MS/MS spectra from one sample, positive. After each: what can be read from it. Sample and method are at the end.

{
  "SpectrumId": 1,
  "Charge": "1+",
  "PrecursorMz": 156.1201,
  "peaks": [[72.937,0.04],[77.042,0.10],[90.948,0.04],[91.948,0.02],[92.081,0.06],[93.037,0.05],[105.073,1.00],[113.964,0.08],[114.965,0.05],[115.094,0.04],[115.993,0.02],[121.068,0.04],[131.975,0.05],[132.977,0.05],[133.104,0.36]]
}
Not annotated. Retention time: 13.0 min.

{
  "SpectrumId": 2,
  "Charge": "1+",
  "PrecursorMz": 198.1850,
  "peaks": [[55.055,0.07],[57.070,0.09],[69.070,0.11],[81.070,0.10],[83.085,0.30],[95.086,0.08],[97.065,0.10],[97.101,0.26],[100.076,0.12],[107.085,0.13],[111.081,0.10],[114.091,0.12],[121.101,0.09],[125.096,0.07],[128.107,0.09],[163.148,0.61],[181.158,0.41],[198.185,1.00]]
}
The ion is C12H24NO+. Retention time: 13.0 min.
Peak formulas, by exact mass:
- m/z 198.185 C12H24NO+ precursor
- m/z 181.158 C12H21O+ (NH3 lost)
- m/z 163.148 C12H19+ (H2O + NH3 lost)
- m/z 128.107 C7H14NO+ (C5H10 lost)
- m/z 125.096 C8H13O+ (C4H11N lost)
- m/z 121.101 C9H13+ (C3H11NO lost)
- m/z 114.091 C6H12NO+ (C6H12 lost)
- m/z 111.081 C7H11O+ (C5H13N lost)
- m/z 107.085 C8H11+ (C4H13NO lost)
- m/z 100.076 C5H10NO+ (C7H14 lost)
- m/z 97.101 C7H13+
- m/z 97.065 C6H9O+
- m/z 95.086 C7H11+
- m/z 83.085 C6H11+
- m/z 81.070 C6H9+
- m/z 69.070 C5H9+
- m/z 57.070 C4H9+
- m/z 55.055 C4H7+

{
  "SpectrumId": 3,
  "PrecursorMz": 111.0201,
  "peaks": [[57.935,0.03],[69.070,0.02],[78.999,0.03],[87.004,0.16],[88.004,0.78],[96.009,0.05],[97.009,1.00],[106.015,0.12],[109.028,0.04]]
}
Unknown. Retention time: 13.3 min.

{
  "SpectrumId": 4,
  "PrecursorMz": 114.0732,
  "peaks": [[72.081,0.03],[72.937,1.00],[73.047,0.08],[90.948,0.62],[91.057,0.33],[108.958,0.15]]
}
Unassigned. Retention time: 13.3 min.

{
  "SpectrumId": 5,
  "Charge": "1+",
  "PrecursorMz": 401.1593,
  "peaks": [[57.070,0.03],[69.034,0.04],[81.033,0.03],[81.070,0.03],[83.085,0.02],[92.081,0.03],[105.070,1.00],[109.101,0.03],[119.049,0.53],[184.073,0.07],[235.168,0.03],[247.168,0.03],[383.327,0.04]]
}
Ion C22H25O7+, likely [M+H]+ of C22H24O7; structure open. Retention time: 13.3 min.
Peak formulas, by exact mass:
- m/z 119.049 C8H7O+
- m/z 105.070 C8H9+

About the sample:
Species: Homo sapiens
Material: saliva
Method: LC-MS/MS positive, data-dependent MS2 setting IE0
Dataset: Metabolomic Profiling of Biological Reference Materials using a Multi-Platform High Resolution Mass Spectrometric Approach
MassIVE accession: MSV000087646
